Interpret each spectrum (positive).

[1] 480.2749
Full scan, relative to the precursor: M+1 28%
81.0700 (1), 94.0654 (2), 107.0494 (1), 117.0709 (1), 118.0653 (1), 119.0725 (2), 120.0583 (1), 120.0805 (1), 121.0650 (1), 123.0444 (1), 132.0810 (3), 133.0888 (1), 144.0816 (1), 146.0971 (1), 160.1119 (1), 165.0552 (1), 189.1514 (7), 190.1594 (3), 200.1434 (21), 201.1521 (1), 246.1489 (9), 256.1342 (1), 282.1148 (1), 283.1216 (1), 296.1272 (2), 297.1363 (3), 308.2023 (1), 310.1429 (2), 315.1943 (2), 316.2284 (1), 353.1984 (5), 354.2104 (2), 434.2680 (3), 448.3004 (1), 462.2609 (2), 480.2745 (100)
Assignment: C29H38NO5+; most likely C29H37NO5 as [M+H]+. No structure assigned. tR 11.8 min. Energy setting: 32.
Peaks:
- 480.2745 precursor
- 434.2680 C28H36NO3+ (CH2O2 lost)
- 353.1984 C22H27NO3+•
- 316.2284 C20H30NO2+ (C9H8O3 lost)
- 310.1429 C19H20NO3+ (C10H18O2 lost)
- 308.2023 C21H26NO+ (C8H12O4 lost)
- 297.1363 C18H19NO3+•
- 256.1342 C16H18NO2+
- 246.1489 C15H20NO2+
- 200.1434 C14H18N+
- 190.1594 C13H20N+
- 189.1514 C13H19N+•
- 165.0552 C9H9O3+
- 160.1119 C11H14N+
- 146.0971 C10H12N+
- 144.0816 C10H10N+
- 132.0810 C9H10N+
- 123.0444 C7H7O2+
- 121.0650 C8H9O+
- 120.0805 C8H10N+
- 119.0725 C8H9N+•
- 118.0653 C8H8N+
- 107.0494 C7H7O+
- 94.0654 C6H8N+
- 81.0700 C6H9+

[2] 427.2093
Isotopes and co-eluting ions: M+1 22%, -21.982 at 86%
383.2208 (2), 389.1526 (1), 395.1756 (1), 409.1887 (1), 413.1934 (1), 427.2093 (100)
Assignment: The ion is C23H32NaO6+. tR 11.8 min. Energy setting: 32.
Peaks:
- 427.2093 precursor
- 413.1934 C22H30NaO6+ (CH2 lost)
- 383.2208 C22H32NaO4+ (CO2 lost)
Chance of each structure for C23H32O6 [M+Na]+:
- 16-Acetoxy-7alpha-methoxyroyleanone, COC1CC2C(C)(C)CCCC2(C)C2=C1C(O)=C(C(C)COC(C)=O)C(=O)C2=O 28%
- none of these 72%

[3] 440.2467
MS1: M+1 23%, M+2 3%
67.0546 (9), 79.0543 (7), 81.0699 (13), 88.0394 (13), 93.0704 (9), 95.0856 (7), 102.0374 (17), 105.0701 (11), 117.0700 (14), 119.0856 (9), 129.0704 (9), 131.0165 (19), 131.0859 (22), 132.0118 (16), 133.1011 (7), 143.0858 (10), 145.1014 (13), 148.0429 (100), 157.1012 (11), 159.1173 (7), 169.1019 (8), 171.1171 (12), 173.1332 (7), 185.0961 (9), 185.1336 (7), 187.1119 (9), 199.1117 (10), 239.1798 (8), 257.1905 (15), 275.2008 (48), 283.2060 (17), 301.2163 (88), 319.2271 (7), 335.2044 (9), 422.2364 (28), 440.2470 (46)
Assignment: The ion is C23H38NO5S+. tR 11.8 min. Energy setting: 32.
Peaks:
- 440.2470 precursor
- 422.2364 C23H36NO4S+ (H2O lost)
- 335.2044 C20H31O2S+ (C3H7NO3 lost)
- 319.2271 C20H31O3+ (C3H7NO2S lost)
- 301.2163 C20H29O2+ (C3H9NO3S lost)
- 283.2060 C20H27O+ (C3H11NO4S lost)
- 275.2008 C18H27O2+ (C5H11NO3S lost)
- 257.1905 C18H25O+ (C5H13NO4S lost)
- 239.1798 C18H23+
- 199.1117 C14H15O+
- 187.1119 C13H15O+
- 185.1336 C14H17+
- 185.0961 C13H13O+
- 173.1332 C13H17+
- 171.1171 C13H15+
- 169.1019 C13H13+
- 159.1173 C12H15+
- 157.1012 C12H13+
- 148.0429 C5H10NO2S+
- 145.1014 C11H13+
- 143.0858 C11H11+
- 133.1011 C10H13+
- 132.0118 C4H6NO2S+
- 131.0859 C10H11+
- 131.0165 C5H7O2S+
- 129.0704 C10H9+
- 119.0856 C9H11+
- 117.0700 C9H9+
- 105.0701 C8H9+
- 102.0374 C4H8NS+
- 95.0856 C7H11+
- 93.0704 C7H9+
- 88.0394 C3H6NO2+
- 81.0699 C6H9+
- 79.0543 C6H7+
- 67.0546 C5H7+

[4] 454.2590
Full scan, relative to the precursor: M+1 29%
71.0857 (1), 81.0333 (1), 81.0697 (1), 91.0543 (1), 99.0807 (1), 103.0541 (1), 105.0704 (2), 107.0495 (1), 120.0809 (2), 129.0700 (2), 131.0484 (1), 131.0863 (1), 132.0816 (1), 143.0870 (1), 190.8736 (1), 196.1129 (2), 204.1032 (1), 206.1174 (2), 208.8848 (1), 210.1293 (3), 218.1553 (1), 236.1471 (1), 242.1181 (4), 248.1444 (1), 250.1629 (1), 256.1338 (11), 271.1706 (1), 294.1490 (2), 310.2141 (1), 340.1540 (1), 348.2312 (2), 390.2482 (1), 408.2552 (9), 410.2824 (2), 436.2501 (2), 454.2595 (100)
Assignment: The ion is C27H36NO5+. tR 11.8 min. Energy setting: 32.
Peaks:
- 454.2595 precursor
- 436.2501 C27H34NO4+ (H2O lost)
- 408.2552 C26H34NO3+ (CH2O2 lost)
- 348.2312 C24H30NO+ (C3H6O4 lost)
- 340.1540 C20H22NO4+ (C7H14O lost)
- 294.1490 C19H20NO2+ (C8H16O3 lost)
- 256.1338 C16H18NO2+ (C11H18O3 lost)
- 248.1444 C18H18N+
- 242.1181 C15H16NO2+
- 206.1174 C12H16NO2+
- 196.1129 C14H14N+
- 132.0816 C9H10N+
- 131.0863 C10H11+
- 131.0484 C9H7O+
- 129.0700 C10H9+
- 120.0809 C8H10N+
- 107.0495 C7H7O+
- 105.0704 C8H9+
- 103.0541 C8H7+
- 99.0807 C6H11O+
- 91.0543 C7H7+
- 81.0697 C6H9+
- 81.0333 C5H5O+
- 71.0857 C5H11+

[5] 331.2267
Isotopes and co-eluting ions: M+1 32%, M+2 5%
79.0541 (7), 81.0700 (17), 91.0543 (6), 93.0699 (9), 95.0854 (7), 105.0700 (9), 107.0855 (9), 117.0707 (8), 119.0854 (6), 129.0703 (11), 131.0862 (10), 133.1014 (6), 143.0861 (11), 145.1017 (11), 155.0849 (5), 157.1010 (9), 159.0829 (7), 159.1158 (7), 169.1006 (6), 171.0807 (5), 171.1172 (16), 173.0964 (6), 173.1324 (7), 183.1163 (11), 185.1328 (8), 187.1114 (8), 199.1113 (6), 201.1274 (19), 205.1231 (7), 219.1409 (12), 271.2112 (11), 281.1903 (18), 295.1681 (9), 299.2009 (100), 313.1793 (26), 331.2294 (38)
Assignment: The ion is C21H31O3+. tR 11.8 min. Energy setting: 32.
Peaks:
- 331.2294 precursor
- 299.2009 C20H27O2+ (CH4O lost)
- 281.1903 C20H25O+ (CH6O2 lost)
- 205.1231 C13H17O2+ (C8H14O lost)
- 201.1274 C14H17O+ (C7H14O2 lost)
- 199.1113 C14H15O+ (C7H16O2 lost)
- 187.1114 C13H15O+ (C8H16O2 lost)
- 185.1328 C14H17+ (C7H14O3 lost)
- 183.1163 C14H15+ (C7H16O3 lost)
- 173.1324 C13H17+ (C8H14O3 lost)
- 173.0964 C12H13O+ (C9H18O2 lost)
- 171.1172 C13H15+ (C8H16O3 lost)
- 171.0807 C12H11O+ (C9H20O2 lost)
- 169.1006 C13H13+ (C8H18O3 lost)
- 157.1010 C12H13+ (C9H18O3 lost)
- 155.0849 C12H11+ (C9H20O3 lost)
- 145.1017 C11H13+ (C10H18O3 lost)
- 143.0861 C11H11+ (C10H20O3 lost)
- 133.1014 C10H13+ (C11H18O3 lost)
- 131.0862 C10H11+
- 129.0703 C10H9+
- 119.0854 C9H11+
- 117.0707 C9H9+
- 107.0855 C8H11+
- 105.0700 C8H9+
- 95.0854 C7H11+
- 93.0699 C7H9+
- 91.0543 C7H7+
- 81.0700 C6H9+
- 79.0541 C6H7+

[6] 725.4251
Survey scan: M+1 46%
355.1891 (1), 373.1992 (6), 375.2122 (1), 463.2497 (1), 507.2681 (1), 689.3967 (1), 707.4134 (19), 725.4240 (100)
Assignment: Unknown. tR 11.8 min. Energy setting: 32.

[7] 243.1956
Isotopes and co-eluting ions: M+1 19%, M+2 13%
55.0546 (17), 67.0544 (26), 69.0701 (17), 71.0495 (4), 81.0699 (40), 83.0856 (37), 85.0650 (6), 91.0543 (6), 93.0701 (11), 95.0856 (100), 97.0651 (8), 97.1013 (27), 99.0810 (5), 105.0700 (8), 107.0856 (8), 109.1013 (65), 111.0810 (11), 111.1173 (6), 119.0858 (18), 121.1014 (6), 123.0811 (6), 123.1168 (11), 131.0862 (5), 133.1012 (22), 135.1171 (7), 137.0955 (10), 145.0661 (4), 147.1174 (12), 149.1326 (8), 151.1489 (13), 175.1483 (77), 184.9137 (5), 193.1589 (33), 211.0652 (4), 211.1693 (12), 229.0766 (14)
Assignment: The ion is C14H27O3+. tR 11.9 min. Energy setting: 32.
Peaks:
- 211.1693 C13H23O2+ (CH4O lost)
- 193.1589 C13H21O+ (CH6O2 lost)
- 175.1483 C13H19+ (CH8O3 lost)
- 151.1489 C11H19+ (C3H8O3 lost)
- 149.1326 C11H17+ (C3H10O3 lost)
- 147.1174 C11H15+ (C3H12O3 lost)
- 133.1012 C10H13+ (C4H14O3 lost)
- 131.0862 C10H11+ (C4H16O3 lost)
- 123.1168 C9H15+ (C5H12O3 lost)
- 123.0811 C8H11O+ (C6H16O2 lost)
- 121.1014 C9H13+ (C5H14O3 lost)
- 119.0858 C9H11+ (C5H16O3 lost)
- 111.1173 C8H15+ (C6H12O3 lost)
- 111.0810 C7H11O+ (C7H16O2 lost)
- 109.1013 C8H13+ (C6H14O3 lost)
- 107.0856 C8H11+ (C6H16O3 lost)
- 105.0700 C8H9+ (C6H18O3 lost)
- 99.0810 C6H11O+ (C8H16O2 lost)
- 97.1013 C7H13+ (C7H14O3 lost)
- 97.0651 C6H9O+ (C8H18O2 lost)
- 95.0856 C7H11+ (C7H16O3 lost)
- 93.0701 C7H9+ (C7H18O3 lost)
- 91.0543 C7H7+ (C7H20O3 lost)
- 85.0650 C5H9O+ (C9H18O2 lost)
- 83.0856 C6H11+ (C8H16O3 lost)
- 81.0699 C6H9+ (C8H18O3 lost)
- 71.0495 C4H7O+ (C10H20O2 lost)
- 69.0701 C5H9+ (C9H18O3 lost)
- 67.0544 C5H7+ (C9H20O3 lost)
- 55.0546 C4H7+ (C10H20O3 lost)

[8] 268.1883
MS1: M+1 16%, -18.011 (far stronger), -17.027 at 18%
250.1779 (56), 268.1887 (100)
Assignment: Unassigned. tR 11.9 min. Energy setting: 32.

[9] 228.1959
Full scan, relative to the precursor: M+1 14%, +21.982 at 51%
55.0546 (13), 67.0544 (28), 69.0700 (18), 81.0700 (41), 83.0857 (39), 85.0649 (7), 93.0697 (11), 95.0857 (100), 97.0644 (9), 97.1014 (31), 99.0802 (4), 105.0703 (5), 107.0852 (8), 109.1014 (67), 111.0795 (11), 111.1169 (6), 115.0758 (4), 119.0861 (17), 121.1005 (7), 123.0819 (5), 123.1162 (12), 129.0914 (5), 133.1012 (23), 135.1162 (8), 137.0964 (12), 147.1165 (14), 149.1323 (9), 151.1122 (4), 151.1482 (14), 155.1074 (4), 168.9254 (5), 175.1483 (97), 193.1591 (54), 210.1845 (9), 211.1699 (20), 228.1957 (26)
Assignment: The ion is C13H26NO2+. tR 11.9 min. Energy setting: 32.
Peaks:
- 228.1957 precursor
- 211.1699 C13H23O2+ (NH3 lost)
- 210.1845 C13H24NO+ (H2O lost)
- 193.1591 C13H21O+ (H2O + NH3 lost)
- 175.1483 C13H19+ (2 H2O + NH3 lost)
- 151.1482 C11H19+ (C2H7NO2 lost)
- 151.1122 C10H15O+ (C3H11NO lost)
- 149.1323 C11H17+ (C2H9NO2 lost)
- 147.1165 C11H15+ (C2H11NO2 lost)
- 135.1162 C10H15+ (C3H11NO2 lost)
- 133.1012 C10H13+ (C3H13NO2 lost)
- 129.0914 C7H13O2+ (C6H13N lost)
- 123.1162 C9H15+ (C4H11NO2 lost)
- 121.1005 C9H13+ (C4H13NO2 lost)
- 119.0861 C9H11+ (C4H15NO2 lost)
- 115.0758 C6H11O2+ (C7H15N lost)
- 111.1169 C8H15+ (C5H11NO2 lost)
- 109.1014 C8H13+ (C5H13NO2 lost)
- 107.0852 C8H11+ (C5H15NO2 lost)
- 105.0703 C8H9+ (C5H17NO2 lost)
- 99.0802 C6H11O+ (C7H15NO lost)
- 97.1014 C7H13+ (C6H13NO2 lost)
- 97.0644 C6H9O+ (C7H17NO lost)
- 95.0857 C7H11+ (C6H15NO2 lost)
- 93.0697 C7H9+ (C6H17NO2 lost)
- 85.0649 C5H9O+ (C8H17NO lost)
- 83.0857 C6H11+ (C7H15NO2 lost)
- 81.0700 C6H9+ (C7H17NO2 lost)
- 69.0700 C5H9+ (C8H17NO2 lost)
- 67.0544 C5H7+ (C8H19NO2 lost)
- 55.0546 C4H7+ (C9H19NO2 lost)

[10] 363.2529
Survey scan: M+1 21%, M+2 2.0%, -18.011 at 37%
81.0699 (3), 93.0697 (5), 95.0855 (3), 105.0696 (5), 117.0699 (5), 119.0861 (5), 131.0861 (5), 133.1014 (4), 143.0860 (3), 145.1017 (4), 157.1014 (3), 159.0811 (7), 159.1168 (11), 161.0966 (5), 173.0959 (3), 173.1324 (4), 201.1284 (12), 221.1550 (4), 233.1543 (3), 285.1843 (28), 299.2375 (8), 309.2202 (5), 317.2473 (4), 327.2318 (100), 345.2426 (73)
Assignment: The ion is C22H35O4+. tR 11.9 min. Energy setting: 32.
Peaks:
- 345.2426 C22H33O3+ (H2O lost)
- 327.2318 C22H31O2+ (2 H2O lost)
- 299.2375 C21H31O+ (CH2O2 + H2O lost)
- 285.1843 C19H25O2+ (C3H10O2 lost)
- 201.1284 C14H17O+ (C8H18O3 lost)
- 161.0966 C11H13O+
- 159.1168 C12H15+
- 159.0811 C11H11O+
- 145.1017 C11H13+
- 131.0861 C10H11+
- 119.0861 C9H11+
- 117.0699 C9H9+
- 105.0696 C8H9+
- 93.0697 C7H9+

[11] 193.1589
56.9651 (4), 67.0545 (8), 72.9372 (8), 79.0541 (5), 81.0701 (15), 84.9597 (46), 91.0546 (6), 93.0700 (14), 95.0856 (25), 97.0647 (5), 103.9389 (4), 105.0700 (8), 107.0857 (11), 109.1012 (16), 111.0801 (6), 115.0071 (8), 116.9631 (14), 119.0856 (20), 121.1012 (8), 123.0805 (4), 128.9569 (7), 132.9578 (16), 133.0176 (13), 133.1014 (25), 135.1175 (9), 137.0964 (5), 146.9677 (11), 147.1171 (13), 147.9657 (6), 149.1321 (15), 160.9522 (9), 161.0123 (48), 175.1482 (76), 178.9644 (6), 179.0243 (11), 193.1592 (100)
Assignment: The ion is C13H21O+. Possibly formed in the source. tR 11.9 min. Energy setting: 32.
Peaks:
- 193.1592 precursor
- 175.1482 C13H19+ (H2O lost)
- 149.1321 C11H17+ (C2H4O lost)
- 147.1171 C11H15+ (C2H6O lost)
- 137.0964 C9H13O+ (C4H8 lost)
- 135.1175 C10H15+ (C3H6O lost)
- 133.1014 C10H13+ (C3H8O lost)
- 123.0805 C8H11O+ (C5H10 lost)
- 121.1012 C9H13+ (C4H8O lost)
- 119.0856 C9H11+ (C4H10O lost)
- 111.0801 C7H11O+ (C6H10 lost)
- 109.1012 C8H13+ (C5H8O lost)
- 107.0857 C8H11+ (C5H10O lost)
- 105.0700 C8H9+ (C5H12O lost)
- 97.0647 C6H9O+ (C7H12 lost)
- 95.0856 C7H11+ (C6H10O lost)
- 93.0700 C7H9+ (C6H12O lost)
- 91.0546 C7H7+ (C6H14O lost)
- 81.0701 C6H9+ (C7H12O lost)
- 79.0541 C6H7+ (C7H14O lost)
- 67.0545 C5H7+ (C8H14O lost)

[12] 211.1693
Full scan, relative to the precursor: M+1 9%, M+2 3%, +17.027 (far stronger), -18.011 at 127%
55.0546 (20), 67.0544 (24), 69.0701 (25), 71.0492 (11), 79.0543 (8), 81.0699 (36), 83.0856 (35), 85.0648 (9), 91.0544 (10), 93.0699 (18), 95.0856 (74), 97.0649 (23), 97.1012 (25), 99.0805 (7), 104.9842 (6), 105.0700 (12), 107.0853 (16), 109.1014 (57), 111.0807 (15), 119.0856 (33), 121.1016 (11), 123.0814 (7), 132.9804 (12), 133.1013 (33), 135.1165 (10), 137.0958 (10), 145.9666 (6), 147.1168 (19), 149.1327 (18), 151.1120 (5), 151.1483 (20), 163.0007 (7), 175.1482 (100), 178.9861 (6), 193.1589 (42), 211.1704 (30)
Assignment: The ion is C13H23O2+. tR 11.9 min. Energy setting: 32.
Peaks:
- 211.1704 precursor
- 193.1589 C13H21O+ (H2O lost)
- 175.1482 C13H19+ (2 H2O lost)
- 151.1483 C11H19+ (C2H4O2 lost)
- 151.1120 C10H15O+ (C3H8O lost)
- 149.1327 C11H17+ (C2H6O2 lost)
- 147.1168 C11H15+ (C2H8O2 lost)
- 137.0958 C9H13O+ (C4H10O lost)
- 135.1165 C10H15+ (C3H8O2 lost)
- 133.1013 C10H13+ (C3H10O2 lost)
- 123.0814 C8H11O+ (C5H12O lost)
- 121.1016 C9H13+ (C4H10O2 lost)
- 111.0807 C7H11O+ (C6H12O lost)
- 109.1014 C8H13+ (C5H10O2 lost)
- 107.0853 C8H11+ (C5H12O2 lost)
- 105.0700 C8H9+ (C5H14O2 lost)
- 99.0805 C6H11O+ (C7H12O lost)
- 97.1012 C7H13+ (C6H10O2 lost)
- 97.0649 C6H9O+ (C7H14O lost)
- 95.0856 C7H11+ (C6H12O2 lost)
- 93.0699 C7H9+ (C6H14O2 lost)
- 91.0544 C7H7+ (C6H16O2 lost)
- 85.0648 C5H9O+ (C8H14O lost)
- 83.0856 C6H11+ (C7H12O2 lost)
- 81.0699 C6H9+ (C7H14O2 lost)
- 79.0543 C6H7+ (C7H16O2 lost)
- 71.0492 C4H7O+ (C9H16O lost)
- 69.0701 C5H9+ (C8H14O2 lost)
- 67.0544 C5H7+ (C8H16O2 lost)
- 55.0546 C4H7+ (C9H16O2 lost)

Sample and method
Species: Homo sapiens
Instrument: Thermo Q Exactive HF-X Orbitrap
Run details: material: seminal plasma; clinical group: low semen quality; birth outcome: Not-live birth; chromatography: Reversed phase; Acquity UPLC HSS T3 C18 (100 x 2.1mm, 1.8um); seminal quality: LSQ
Study: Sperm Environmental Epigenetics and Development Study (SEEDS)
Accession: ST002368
